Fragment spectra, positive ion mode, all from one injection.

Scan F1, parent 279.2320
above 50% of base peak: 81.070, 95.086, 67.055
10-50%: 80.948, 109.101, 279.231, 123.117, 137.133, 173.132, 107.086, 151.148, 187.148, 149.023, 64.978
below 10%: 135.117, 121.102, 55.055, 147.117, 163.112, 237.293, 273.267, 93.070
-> The ion is C18H31O2+. Class: Fatty Acyls. RT 375 s.

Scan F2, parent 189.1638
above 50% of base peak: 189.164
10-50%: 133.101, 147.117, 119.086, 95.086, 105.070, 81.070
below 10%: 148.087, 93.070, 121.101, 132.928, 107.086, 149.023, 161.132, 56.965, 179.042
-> The ion is C14H21+. RT 430 s.

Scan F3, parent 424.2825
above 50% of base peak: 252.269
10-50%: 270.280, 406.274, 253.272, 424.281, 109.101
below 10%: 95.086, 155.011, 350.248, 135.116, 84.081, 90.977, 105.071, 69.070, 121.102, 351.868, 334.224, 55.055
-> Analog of LPE O-16:1; mass difference -14.0157, -CH2. Ion C20H43NO6P+, neutral C20H42NO6P. Probably one CH2 fewer (demethylated form or lower homolog); the site is not known. Treat the relationship as a lead only. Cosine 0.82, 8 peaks. RT 358 s.

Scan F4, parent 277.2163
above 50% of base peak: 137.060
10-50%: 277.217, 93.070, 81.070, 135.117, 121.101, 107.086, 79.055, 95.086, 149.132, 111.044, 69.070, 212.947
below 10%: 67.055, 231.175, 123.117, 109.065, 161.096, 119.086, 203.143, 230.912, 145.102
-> The ion is C18H29O2+. Class: Fatty Acyls. RT 345 s.

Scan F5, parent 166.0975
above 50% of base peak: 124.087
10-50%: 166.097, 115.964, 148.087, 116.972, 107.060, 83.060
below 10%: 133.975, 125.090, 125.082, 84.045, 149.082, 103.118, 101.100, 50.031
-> C8H12N3O+; most likely C8H11N3O as [M+H]+. No structure assigned. RT 546 s.

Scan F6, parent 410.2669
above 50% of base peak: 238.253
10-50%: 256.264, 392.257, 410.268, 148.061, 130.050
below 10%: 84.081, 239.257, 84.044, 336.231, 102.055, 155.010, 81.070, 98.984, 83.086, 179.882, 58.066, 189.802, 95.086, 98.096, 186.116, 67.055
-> [M+H]+ of LPE O-14:1, C19H40NO6P. RT 342 s.

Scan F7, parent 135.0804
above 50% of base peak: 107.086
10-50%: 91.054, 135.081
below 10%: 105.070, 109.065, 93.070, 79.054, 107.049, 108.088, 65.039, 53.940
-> The ion is C9H11O+. Class: Benzene and substituted derivatives. RT 329 s.

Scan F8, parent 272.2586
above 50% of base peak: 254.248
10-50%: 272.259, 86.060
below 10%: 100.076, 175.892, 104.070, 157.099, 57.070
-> C16H34NO2+; most likely C16H33NO2 as [M+H]+. No structure assigned. RT 311 s.
Candidates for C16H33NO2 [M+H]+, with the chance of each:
- CCCCCCCCCCCCN1CCOC(O)C1 (in silico): 11%
- other: 89%

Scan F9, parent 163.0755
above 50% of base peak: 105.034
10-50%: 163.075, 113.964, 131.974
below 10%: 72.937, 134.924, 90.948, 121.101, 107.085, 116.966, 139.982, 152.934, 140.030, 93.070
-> The ion is C10H11O2+. RT 253 s.
Candidates, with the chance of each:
- Benzoylacetone, CC(=O)CC(=O)c1ccccc1 as [M+H]+: 30%
- Allyl benzoate, C=CCOC(=O)c1ccccc1 as [M+H]+: 6%
- 2-hydroxypropyl benzoate, CC(O)COC(=O)c1ccccc1 as [M+H-H2O]+: 5%
- 3-hydroxypropyl benzoate, O=C(OCCCO)c1ccccc1 as [M+H-H2O]+: 3%
- other: 56%

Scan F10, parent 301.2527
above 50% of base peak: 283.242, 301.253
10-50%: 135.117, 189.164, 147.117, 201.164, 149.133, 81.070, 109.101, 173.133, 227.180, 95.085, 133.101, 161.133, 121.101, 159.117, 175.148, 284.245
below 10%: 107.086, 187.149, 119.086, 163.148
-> The ion is C21H33O+. Class: Steroids and steroid derivatives. RT 366 s.

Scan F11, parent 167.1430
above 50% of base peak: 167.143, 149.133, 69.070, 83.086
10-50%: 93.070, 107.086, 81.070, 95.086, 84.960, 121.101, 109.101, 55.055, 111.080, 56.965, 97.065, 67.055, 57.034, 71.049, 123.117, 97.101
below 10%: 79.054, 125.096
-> The ion is C11H19O+. RT 271 s.

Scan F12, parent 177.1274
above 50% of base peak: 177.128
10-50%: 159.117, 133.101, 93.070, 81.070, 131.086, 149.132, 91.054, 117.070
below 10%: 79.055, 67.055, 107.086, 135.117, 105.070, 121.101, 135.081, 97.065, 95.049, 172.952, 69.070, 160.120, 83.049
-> The ion is C12H17O+. RT 269 s.

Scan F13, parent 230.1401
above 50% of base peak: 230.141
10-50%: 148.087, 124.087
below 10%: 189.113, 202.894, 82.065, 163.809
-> The ion is C12H16N5+. Class: Diazines. RT 507 s.

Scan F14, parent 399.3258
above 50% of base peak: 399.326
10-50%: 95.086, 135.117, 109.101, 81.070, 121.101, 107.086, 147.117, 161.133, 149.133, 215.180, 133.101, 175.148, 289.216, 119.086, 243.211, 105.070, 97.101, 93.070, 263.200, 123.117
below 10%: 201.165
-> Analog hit: ChenoDeoxyCholic acid | CC(CCC(=O)O)C1CCC2C3C(O)CC4CC(O)CCC4(C)C3CCC12C | [M+H-2H2O]+ | delta +42.0470 | +C3H6. That gives C27H43O2+. RT 404 s.

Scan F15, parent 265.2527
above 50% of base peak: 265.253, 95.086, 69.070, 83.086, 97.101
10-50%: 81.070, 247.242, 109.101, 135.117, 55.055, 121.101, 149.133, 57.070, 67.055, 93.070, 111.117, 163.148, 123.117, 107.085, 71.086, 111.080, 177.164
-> Lipid FA 18:1 (C18H34O2, [M+H-H2O]+), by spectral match. Class: fatty acid. RT 406 s.

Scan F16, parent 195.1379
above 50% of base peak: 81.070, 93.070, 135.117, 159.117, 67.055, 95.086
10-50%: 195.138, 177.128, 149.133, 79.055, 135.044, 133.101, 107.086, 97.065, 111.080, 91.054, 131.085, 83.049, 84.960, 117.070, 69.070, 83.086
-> The ion is C12H19O2+. RT 270 s.

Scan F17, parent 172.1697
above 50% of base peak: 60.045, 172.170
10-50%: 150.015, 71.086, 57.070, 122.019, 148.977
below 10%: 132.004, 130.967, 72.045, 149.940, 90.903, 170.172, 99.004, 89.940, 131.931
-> C10H22NO+; most likely C10H21NO as [M+H]+. No structure assigned. RT 277 s.
Candidates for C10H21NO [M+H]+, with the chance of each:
- N-octan-3-ylacetamide, CCCCCC(CC)NC(C)=O: 10%
- other: 90%

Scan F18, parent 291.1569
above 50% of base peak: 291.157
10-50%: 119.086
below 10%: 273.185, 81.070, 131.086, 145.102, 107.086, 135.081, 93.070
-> The ion is C15H24NaO4+. This ion alone may not settle the call. RT 296 s.

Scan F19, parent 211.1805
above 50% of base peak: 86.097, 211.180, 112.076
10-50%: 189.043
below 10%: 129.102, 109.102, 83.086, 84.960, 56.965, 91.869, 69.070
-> The ion is C12H23N2O+. RT 264 s.

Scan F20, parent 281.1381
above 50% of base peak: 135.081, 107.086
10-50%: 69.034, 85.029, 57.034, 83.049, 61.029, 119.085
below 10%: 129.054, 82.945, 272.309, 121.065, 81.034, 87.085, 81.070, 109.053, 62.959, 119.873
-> The ion is C15H21O5+. RT 330 s.
Candidates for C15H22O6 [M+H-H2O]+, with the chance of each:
- Cc1ccc(C2OC(CO)C(O)C(C(O)CO)O2)cc1C: 27%
- Cc1ccc(C2OCC(O)C(C(O)C(O)CO)O2)cc1C: 9%
- Cc1ccc(C2OCC(O)C(C(O)C(O)CO)O2)c(C)c1: 7%
- other: 57%

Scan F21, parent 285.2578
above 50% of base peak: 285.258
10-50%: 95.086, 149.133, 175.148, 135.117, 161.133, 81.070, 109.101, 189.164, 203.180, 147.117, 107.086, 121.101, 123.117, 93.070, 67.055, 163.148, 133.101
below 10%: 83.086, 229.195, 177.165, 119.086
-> The ion is C21H33+. Class: Steroids and steroid derivatives. RT 343 s.
Candidates, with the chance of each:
- pregnanediol, CC(O)C1CCC2C3CCC4CC(O)CCC4(C)C3CCC12C as [M+H-2H2O]+: 41%
- 5alpha-pregnene-3beta-ol, C=CC1CCC2C3CCC4CC(O)CCC4(C)C3CCC12C as [M+H-H2O]+: 4%
- other: 55%

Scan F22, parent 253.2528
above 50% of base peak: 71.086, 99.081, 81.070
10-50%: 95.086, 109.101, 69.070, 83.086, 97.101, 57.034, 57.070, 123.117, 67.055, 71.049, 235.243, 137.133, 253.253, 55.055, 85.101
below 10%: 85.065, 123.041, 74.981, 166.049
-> The ion is C17H33O+. RT 418 s.

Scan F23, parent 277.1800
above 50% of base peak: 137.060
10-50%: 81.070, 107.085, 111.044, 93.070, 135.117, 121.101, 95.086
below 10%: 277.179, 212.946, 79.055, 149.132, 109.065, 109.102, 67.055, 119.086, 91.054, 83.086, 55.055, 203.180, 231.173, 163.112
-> The ion is C17H25O3+. RT 346 s.

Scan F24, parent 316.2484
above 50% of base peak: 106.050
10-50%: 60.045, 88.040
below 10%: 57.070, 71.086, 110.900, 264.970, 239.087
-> Level 2: C17H33NO4 | [M+H]+ | CCCCCCCCCCCCCC(=O)NC(CO)C(=O)O Chain, branch and double-bond positions are not determined. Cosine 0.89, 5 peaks. RT 371 s.

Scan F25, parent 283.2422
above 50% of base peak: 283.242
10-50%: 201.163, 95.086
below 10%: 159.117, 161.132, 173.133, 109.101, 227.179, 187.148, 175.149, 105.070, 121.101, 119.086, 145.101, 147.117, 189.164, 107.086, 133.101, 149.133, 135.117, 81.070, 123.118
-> The ion is C21H31+. RT 367 s.

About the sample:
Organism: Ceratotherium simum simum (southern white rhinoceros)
Instrument: Q Exactive
Preparation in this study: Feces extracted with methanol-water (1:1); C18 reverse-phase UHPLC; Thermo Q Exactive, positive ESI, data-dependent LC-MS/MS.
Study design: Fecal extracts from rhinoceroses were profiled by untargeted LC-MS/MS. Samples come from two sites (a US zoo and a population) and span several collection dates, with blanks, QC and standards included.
Health: healthy
Latitude and longitude as deposited: 32.88 N, 117.23 W
Sex: female
Method: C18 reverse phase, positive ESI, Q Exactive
Setting: zoo
Extract: methanol-water (1:1)
Material: feces
Study: SD Zoo - Rhino fecal samples 2019
